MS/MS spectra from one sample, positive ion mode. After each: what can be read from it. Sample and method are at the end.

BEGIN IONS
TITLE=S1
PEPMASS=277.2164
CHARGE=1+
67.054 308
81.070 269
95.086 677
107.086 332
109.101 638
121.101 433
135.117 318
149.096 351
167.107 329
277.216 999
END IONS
The ion is C18H29O2+. Class: Fatty Acyls. RT = 4.6 min.
Assigned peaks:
  277.216 precursor
  167.107 C10H15O2+ loss of C8H14
  149.096 C10H13O+ loss of C8H16O
  135.117 C10H15+ loss of C8H14O2
  109.101 C8H13+ loss of C10H16O2
  107.086 C8H11+ loss of C10H18O2
  95.086 C7H11+ loss of C11H18O2
  81.070 C6H9+ loss of C12H20O2
  67.054 C5H7+

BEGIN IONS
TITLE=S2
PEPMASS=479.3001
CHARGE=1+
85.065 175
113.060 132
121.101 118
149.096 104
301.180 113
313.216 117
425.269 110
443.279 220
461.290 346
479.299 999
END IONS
The ion is C27H43O7+. Class: Steroids and steroid derivatives. RT = 4.5 min.
Assigned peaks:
  479.299 precursor
  461.290 C27H41O6+ loss of H2O
  443.279 C27H39O5+ loss of 2 H2O
  425.269 C27H37O4+ loss of 3 H2O
  313.216 C21H29O2+ loss of C6H14O5
  301.180 C19H25O3+ loss of C8H18O4
  149.096 C10H13O+
  113.060 C6H9O2+
  85.065 C5H9O+

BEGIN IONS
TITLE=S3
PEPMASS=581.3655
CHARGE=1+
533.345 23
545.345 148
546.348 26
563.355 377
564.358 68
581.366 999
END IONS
Likely formula C30H54O9 ([M+Na]+, ion C30H54NaO9+). RT = 4.8 min.
Assigned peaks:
  581.366 precursor
  563.355 C30H52NaO8+ loss of H2O
  533.345 C29H50NaO7+ loss of CH4O2

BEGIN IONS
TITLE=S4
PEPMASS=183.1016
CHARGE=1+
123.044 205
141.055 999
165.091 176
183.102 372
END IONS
The ion is C10H15O3+. RT = 4.7 min.
Assigned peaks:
  183.102 precursor
  165.091 C10H13O2+ loss of H2O
  141.055 C7H9O3+ loss of C3H6
  123.044 C7H7O2+ loss of C3H8O

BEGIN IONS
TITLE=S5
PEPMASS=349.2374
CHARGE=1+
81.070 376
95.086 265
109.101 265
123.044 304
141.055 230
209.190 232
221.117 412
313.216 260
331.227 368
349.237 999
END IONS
Likely formula C21H32O4 ([M+H]+, ion C21H33O4+). Class: Prenol lipids. RT = 4.8 min.
Assigned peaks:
  349.237 precursor
  331.227 C21H31O3+ loss of H2O
  313.216 C21H29O2+ loss of 2 H2O
  221.117 C13H17O3+ loss of C8H16O
  209.190 C14H25O+ loss of C7H8O3
  141.055 C7H9O3+
  123.044 C7H7O2+
  109.101 C8H13+
  95.086 C7H11+
  81.070 C6H9+

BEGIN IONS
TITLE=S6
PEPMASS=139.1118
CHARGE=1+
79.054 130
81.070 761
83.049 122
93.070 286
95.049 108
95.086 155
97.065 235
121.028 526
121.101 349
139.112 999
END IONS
The ion is C9H15O+. RT = 4.4 min.
Assigned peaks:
  139.112 precursor
  97.065 C6H9O+ loss of C3H6
  95.086 C7H11+ loss of C2H4O
  95.049 C6H7O+ loss of C3H8
  93.070 C7H9+ loss of C2H6O
  83.049 C5H7O+ loss of C4H8
  81.070 C6H9+ loss of C3H6O
  79.054 C6H7+ loss of C3H8O

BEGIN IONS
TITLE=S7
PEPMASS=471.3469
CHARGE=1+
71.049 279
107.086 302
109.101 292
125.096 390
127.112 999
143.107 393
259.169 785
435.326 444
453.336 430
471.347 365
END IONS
The ion is C30H47O4+. RT = 4.6 min.
Assigned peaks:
  471.347 precursor
  453.336 C30H45O3+ loss of H2O
  435.326 C30H43O2+ loss of 2 H2O
  259.169 C17H23O2+
  143.107 C8H15O2+
  127.112 C8H15O+
  125.096 C8H13O+
  109.101 C8H13+
  107.086 C8H11+
  71.049 C4H7O+

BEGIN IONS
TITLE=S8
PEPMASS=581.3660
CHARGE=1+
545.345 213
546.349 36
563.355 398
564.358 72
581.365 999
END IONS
Likely formula C30H54O9 ([M+Na]+, ion C30H54NaO9+). RT = 4.5 min.
Assigned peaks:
  581.365 precursor
  563.355 C30H52NaO8+ loss of H2O

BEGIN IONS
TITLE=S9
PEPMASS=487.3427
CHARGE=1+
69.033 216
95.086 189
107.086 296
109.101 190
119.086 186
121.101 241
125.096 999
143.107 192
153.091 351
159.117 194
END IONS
The ion is C30H47O5+. Class: Prenol lipids. RT = 4.8 min.
Assigned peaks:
  159.117 C12H15+
  153.091 C9H13O2+
  143.107 C8H15O2+
  125.096 C8H13O+
  119.086 C9H11+
  109.101 C8H13+
  107.086 C8H11+
  95.086 C7H11+
  69.033 C4H5O+

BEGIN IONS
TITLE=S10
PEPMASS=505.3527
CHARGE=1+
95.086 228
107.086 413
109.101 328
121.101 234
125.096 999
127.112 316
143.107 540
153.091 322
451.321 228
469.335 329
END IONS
The ion is C30H49O6+. Class: Prenol lipids. RT = 4.6 min.
Assigned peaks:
  451.321 C30H43O3+ loss of 3 H2O
  153.091 C9H13O2+
  143.107 C8H15O2+
  127.112 C8H15O+
  125.096 C8H13O+
  109.101 C8H13+
  107.086 C8H11+
  95.086 C7H11+

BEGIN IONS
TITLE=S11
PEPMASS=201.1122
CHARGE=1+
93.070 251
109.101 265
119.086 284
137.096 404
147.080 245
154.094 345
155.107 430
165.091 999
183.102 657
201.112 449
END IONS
The ion is C10H17O4+. RT = 4.6 min.
Assigned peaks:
  201.112 precursor
  183.102 C10H15O3+ loss of H2O
  165.091 C10H13O2+ loss of 2 H2O
  155.107 C9H15O2+ loss of CH2O2
  147.080 C10H11O+ loss of 3 H2O
  137.096 C9H13O+ loss of CH2O2 + H2O
  119.086 C9H11+ loss of CH6O4
  109.101 C8H13+ loss of C2H4O4
  93.070 C7H9+ loss of C3H8O4

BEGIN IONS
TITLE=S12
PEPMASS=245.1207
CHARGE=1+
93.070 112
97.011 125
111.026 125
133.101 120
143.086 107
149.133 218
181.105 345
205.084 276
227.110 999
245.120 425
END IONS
The ion is C12H21O3S+. RT = 4.6 min.
Assigned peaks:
  245.120 precursor
  227.110 C12H19O2S+ loss of H2O
  181.105 C11H17S+ loss of CH2O2 + H2O
  149.133 C11H17+ loss of CH4O3S
  143.086 C11H11+ loss of CH10O3S
  133.101 C10H13+ loss of C2H8O3S
  111.026 C6H7S+ loss of C6H14O3
  97.011 C5H5S+ loss of C7H16O3
  93.070 C7H9+ loss of C5H12O3S

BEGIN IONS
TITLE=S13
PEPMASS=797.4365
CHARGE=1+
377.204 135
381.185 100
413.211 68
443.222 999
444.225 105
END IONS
Not annotated. RT = 4.5 min

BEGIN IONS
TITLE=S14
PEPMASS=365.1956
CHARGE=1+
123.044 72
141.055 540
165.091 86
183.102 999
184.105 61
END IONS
The ion is C20H29O6+. RT = 4.7 min.
Assigned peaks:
  183.102 C10H15O3+ loss of C10H14O3
  165.091 C10H13O2+
  141.055 C7H9O3+
  123.044 C7H7O2+

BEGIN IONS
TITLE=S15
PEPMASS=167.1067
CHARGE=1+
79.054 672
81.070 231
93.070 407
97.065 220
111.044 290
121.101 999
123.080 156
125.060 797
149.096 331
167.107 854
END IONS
The ion is C10H15O2+. RT = 4.5 min.
Assigned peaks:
  167.107 precursor
  149.096 C10H13O+ loss of H2O
  125.060 C7H9O2+ loss of C3H6
  123.080 C8H11O+ loss of C2H4O
  111.044 C6H7O2+ loss of C4H8
  97.065 C6H9O+ loss of C4H6O
  93.070 C7H9+ loss of C3H6O2
  81.070 C6H9+ loss of C4H6O2
  79.054 C6H7+ loss of C4H8O2

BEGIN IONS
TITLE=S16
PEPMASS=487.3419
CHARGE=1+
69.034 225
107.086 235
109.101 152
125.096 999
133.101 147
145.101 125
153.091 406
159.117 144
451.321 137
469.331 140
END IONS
The ion is C30H47O5+. Class: Prenol lipids. RT = 4.4 min.
Assigned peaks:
  469.331 C30H45O4+ loss of H2O
  451.321 C30H43O3+ loss of 2 H2O
  159.117 C12H15+
  153.091 C9H13O2+
  145.101 C11H13+
  133.101 C10H13+
  125.096 C8H13O+
  109.101 C8H13+
  107.086 C8H11+
  69.034 C4H5O+

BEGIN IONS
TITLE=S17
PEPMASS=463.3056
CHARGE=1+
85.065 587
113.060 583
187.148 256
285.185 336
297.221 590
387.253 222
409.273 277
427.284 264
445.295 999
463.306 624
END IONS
The ion is C27H43O6+. Class: Steroids and steroid derivatives. RT = 4.5 min.
Assigned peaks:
  463.306 precursor
  445.295 C27H41O5+ loss of H2O
  427.284 C27H39O4+ loss of 2 H2O
  409.273 C27H37O3+ loss of 3 H2O
  387.253 C24H35O4+ loss of C3H8O2
  297.221 C21H29O+ loss of C6H14O5
  285.185 C19H25O2+ loss of C8H18O4
  187.148 C14H19+
  113.060 C6H9O2+
  85.065 C5H9O+

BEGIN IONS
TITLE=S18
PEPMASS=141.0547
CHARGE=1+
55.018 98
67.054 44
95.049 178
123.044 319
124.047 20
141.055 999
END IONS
The ion is C7H9O3+. RT = 4.9 min.
Assigned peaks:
  141.055 precursor
  123.044 C7H7O2+ loss of H2O
  95.049 C6H7O+ loss of CH2O2
  67.054 C5H7+ loss of C2H2O3
  55.018 C3H3O+ loss of C4H6O2

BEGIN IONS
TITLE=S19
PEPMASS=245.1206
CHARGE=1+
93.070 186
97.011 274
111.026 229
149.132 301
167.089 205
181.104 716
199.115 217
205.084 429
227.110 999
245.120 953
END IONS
The ion is C12H21O3S+. RT = 4.4 min.
Assigned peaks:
  245.120 precursor
  227.110 C12H19O2S+ loss of H2O
  199.115 C11H19OS+ loss of CH2O2
  181.104 C11H17S+ loss of CH2O2 + H2O
  167.089 C10H15S+ loss of C2H6O3
  149.132 C11H17+ loss of CH4O3S
  111.026 C6H7S+ loss of C6H14O3
  97.011 C5H5S+ loss of C7H16O3
  93.070 C7H9+ loss of C5H12O3S

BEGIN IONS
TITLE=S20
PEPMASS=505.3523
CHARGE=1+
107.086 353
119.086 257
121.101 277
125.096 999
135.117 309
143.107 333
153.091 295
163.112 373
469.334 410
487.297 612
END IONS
The ion is C30H49O6+. RT = 4.8 min.
Assigned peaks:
  163.112 C11H15O+
  153.091 C9H13O2+
  143.107 C8H15O2+
  135.117 C10H15+
  125.096 C8H13O+
  119.086 C9H11+
  107.086 C8H11+

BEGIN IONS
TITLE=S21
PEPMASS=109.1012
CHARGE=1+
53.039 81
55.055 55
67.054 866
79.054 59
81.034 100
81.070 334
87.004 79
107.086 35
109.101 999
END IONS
The ion is C8H13+. RT = 4.8 min.
Assigned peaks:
  109.101 precursor
  81.070 C6H9+ loss of C2H4
  79.054 C6H7+ loss of C2H6
  67.054 C5H7+ loss of C3H6
  55.055 C4H7+ loss of C4H6
  53.039 C4H5+ loss of C4H8

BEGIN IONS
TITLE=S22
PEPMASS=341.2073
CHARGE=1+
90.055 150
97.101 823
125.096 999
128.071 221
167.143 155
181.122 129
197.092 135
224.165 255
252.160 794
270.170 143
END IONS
Best ion formula, uncertain: C17H29N2O5+. RT = 4.6 min.
Assigned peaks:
  270.170 C14H24NO4+ loss of C3H5NO
  252.160 C14H22NO3+ loss of C3H7NO2
  224.165 C13H22NO2+ loss of C4H7NO3
  197.092 C9H13N2O3+ loss of C8H16O2
  181.122 C11H17O2+ loss of C6H12N2O3
  167.143 C11H19O+ loss of C6H10N2O4
  128.071 C6H10NO2+
  125.096 C8H13O+
  97.101 C7H13+
  90.055 C3H8NO2+

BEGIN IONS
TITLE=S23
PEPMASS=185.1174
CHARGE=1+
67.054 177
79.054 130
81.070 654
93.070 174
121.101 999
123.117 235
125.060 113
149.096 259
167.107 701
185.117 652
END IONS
The ion is C10H17O3+. RT = 4.5 min.
Assigned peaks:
  185.117 precursor
  167.107 C10H15O2+ loss of H2O
  149.096 C10H13O+ loss of 2 H2O
  125.060 C7H9O2+ loss of C3H8O
  123.117 C9H15+ loss of CH2O3
  93.070 C7H9+ loss of C3H8O3
  81.070 C6H9+ loss of C4H8O3
  79.054 C6H7+ loss of C4H10O3
  67.054 C5H7+ loss of C5H10O3

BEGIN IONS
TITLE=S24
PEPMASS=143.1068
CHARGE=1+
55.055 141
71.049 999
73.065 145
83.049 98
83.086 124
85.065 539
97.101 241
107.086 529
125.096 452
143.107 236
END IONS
The ion is C8H15O2+. RT = 4.5 min.
Assigned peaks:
  143.107 precursor
  125.096 C8H13O+ loss of H2O
  107.086 C8H11+ loss of 2 H2O
  97.101 C7H13+ loss of CH2O2
  85.065 C5H9O+ loss of C3H6O
  83.086 C6H11+ loss of C2H4O2
  83.049 C5H7O+ loss of C3H8O
  73.065 C4H9O+ loss of C4H6O
  71.049 C4H7O+ loss of C4H8O
  55.055 C4H7+ loss of C4H8O2

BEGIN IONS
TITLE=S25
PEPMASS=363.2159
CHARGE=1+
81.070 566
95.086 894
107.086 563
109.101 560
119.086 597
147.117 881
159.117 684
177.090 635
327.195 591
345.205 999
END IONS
No annotation. RT = 4.6 min

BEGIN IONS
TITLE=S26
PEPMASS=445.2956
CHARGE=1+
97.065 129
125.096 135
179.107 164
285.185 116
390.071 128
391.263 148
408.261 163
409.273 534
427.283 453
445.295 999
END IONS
Best ion formula, uncertain: C27H41O5+. RT = 4.6 min.
Assigned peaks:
  445.295 precursor
  427.283 C27H39O4+ loss of H2O
  409.273 C27H37O3+ loss of 2 H2O
  391.263 C27H35O2+ loss of 3 H2O
  285.185 C19H25O2+ loss of C8H16O3
  179.107 C11H15O2+
  125.096 C8H13O+
  97.065 C6H9O+

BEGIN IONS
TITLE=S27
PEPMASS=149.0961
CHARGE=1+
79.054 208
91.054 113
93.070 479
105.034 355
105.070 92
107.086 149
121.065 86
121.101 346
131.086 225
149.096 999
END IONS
The ion is C10H13O+. RT = 4.5 min.
Assigned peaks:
  149.096 precursor
  131.086 C10H11+ loss of H2O
  121.065 C8H9O+ loss of C2H4
  107.086 C8H11+ loss of C2H2O
  105.070 C8H9+ loss of C2H4O
  105.034 C7H5O+ loss of C3H8
  93.070 C7H9+ loss of C3H4O
  91.054 C7H7+ loss of C3H6O
  79.054 C6H7+ loss of C4H6O

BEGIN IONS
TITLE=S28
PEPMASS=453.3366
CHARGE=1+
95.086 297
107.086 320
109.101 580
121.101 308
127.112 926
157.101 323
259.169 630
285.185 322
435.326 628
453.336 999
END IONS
The ion is C30H45O3+. RT = 4.4 min.
Assigned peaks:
  453.336 precursor
  435.326 C30H43O2+ loss of H2O
  285.185 C19H25O2+ loss of C11H20O
  259.169 C17H23O2+ loss of C13H22O
  157.101 C12H13+
  127.112 C8H15O+
  109.101 C8H13+
  107.086 C8H11+
  95.086 C7H11+

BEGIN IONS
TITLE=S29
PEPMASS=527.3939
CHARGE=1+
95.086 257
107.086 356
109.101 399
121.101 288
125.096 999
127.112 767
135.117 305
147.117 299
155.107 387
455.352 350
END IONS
Likely formula C30H54O7 ([M+H]+, ion C30H55O7+). Class: Prenol lipids. RT = 4.7 min.
Assigned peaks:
  455.352 C30H47O3+ loss of H8O4
  155.107 C9H15O2+
  147.117 C11H15+
  135.117 C10H15+
  127.112 C8H15O+
  125.096 C8H13O+
  109.101 C8H13+
  107.086 C8H11+
  95.086 C7H11+

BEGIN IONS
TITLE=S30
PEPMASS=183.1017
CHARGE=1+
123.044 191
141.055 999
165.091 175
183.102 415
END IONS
The ion is C10H15O3+. RT = 4.9 min.
Assigned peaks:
  183.102 precursor
  165.091 C10H13O2+ loss of H2O
  141.055 C7H9O3+ loss of C3H6
  123.044 C7H7O2+ loss of C3H8O

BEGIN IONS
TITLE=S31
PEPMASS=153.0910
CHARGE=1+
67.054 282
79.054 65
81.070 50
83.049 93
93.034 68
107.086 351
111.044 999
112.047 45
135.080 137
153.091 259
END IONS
The ion is C9H13O2+. RT = 4.8 min.
Assigned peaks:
  153.091 precursor
  135.080 C9H11O+ loss of H2O
  111.044 C6H7O2+ loss of C3H6
  107.086 C8H11+ loss of CH2O2
  93.034 C6H5O+ loss of C3H8O
  83.049 C5H7O+ loss of C4H6O
  81.070 C6H9+ loss of C3H4O2
  79.054 C6H7+ loss of C3H6O2
  67.054 C5H7+ loss of C4H6O2

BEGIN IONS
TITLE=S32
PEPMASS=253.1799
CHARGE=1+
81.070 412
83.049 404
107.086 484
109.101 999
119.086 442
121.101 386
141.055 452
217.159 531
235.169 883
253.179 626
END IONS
The ion is C15H25O3+. RT = 4.6 min.
Assigned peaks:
  253.179 precursor
  235.169 C15H23O2+ loss of H2O
  217.159 C15H21O+ loss of 2 H2O
  141.055 C7H9O3+ loss of C8H16
  119.086 C9H11+ loss of C6H14O3
  109.101 C8H13+ loss of C7H12O3
  107.086 C8H11+ loss of C7H14O3
  83.049 C5H7O+ loss of C10H18O2
  81.070 C6H9+ loss of C9H16O3

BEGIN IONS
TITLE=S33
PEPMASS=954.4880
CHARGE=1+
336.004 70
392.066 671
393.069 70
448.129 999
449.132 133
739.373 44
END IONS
No confident match or formula. RT = 4.6 min

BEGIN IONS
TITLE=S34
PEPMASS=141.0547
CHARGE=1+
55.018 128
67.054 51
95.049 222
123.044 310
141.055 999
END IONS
The ion is C7H9O3+. RT = 4.7 min.
Assigned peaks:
  141.055 precursor
  123.044 C7H7O2+ loss of H2O
  95.049 C6H7O+ loss of CH2O2
  67.054 C5H7+ loss of C2H2O3
  55.018 C3H3O+ loss of C4H6O2

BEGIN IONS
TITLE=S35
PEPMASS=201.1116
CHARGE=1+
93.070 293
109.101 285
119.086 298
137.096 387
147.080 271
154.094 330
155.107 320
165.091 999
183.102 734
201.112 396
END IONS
Likely formula C10H16O4 ([M+H]+, ion C10H17O4+). RT = 4.8 min.
Assigned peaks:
  201.112 precursor
  183.102 C10H15O3+ loss of H2O
  165.091 C10H13O2+ loss of 2 H2O
  155.107 C9H15O2+ loss of CH2O2
  147.080 C10H11O+ loss of 3 H2O
  137.096 C9H13O+ loss of CH2O2 + H2O
  119.086 C9H11+ loss of CH6O4
  109.101 C8H13+ loss of C2H4O4
  93.070 C7H9+ loss of C3H8O4

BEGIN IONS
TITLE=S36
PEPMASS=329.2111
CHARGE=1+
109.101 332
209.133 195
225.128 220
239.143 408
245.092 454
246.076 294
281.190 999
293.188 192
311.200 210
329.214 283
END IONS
The ion is C21H29O3+. RT = 4.6 min.
Assigned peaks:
  329.214 precursor
  281.190 C20H25O+ loss of CH4O2
  239.143 C17H19O+ loss of C4H10O2
  225.128 C16H17O+ loss of C5H12O2
  209.133 C16H17+ loss of C5H12O3
  109.101 C8H13+

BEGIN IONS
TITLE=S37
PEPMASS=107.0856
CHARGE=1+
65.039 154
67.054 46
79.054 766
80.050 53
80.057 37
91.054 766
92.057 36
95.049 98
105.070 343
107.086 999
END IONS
The ion is C8H11+. Possibly an in-source product of S32. RT = 4.6 min.
Assigned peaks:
  107.086 precursor
  91.054 C7H7+ loss of CH4
  79.054 C6H7+ loss of C2H4
  67.054 C5H7+ loss of C3H4
  65.039 C5H5+ loss of C3H6

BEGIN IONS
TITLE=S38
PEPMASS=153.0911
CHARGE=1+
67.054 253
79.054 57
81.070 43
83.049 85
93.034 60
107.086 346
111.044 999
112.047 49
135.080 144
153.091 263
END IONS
The ion is C9H13O2+. RT = 4.6 min.
Assigned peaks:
  153.091 precursor
  135.080 C9H11O+ loss of H2O
  111.044 C6H7O2+ loss of C3H6
  107.086 C8H11+ loss of CH2O2
  93.034 C6H5O+ loss of C3H8O
  83.049 C5H7O+ loss of C4H6O
  81.070 C6H9+ loss of C3H4O2
  79.054 C6H7+ loss of C3H6O2
  67.054 C5H7+ loss of C4H6O2

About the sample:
Species: Alternaria
Acquired on: Q Exactive
Study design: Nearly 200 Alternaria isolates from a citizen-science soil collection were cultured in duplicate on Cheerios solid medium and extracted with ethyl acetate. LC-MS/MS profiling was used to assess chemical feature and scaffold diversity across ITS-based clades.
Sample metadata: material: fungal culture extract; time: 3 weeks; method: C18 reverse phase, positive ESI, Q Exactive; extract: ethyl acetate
Project: Chemical and Genetic Fungal Diversity
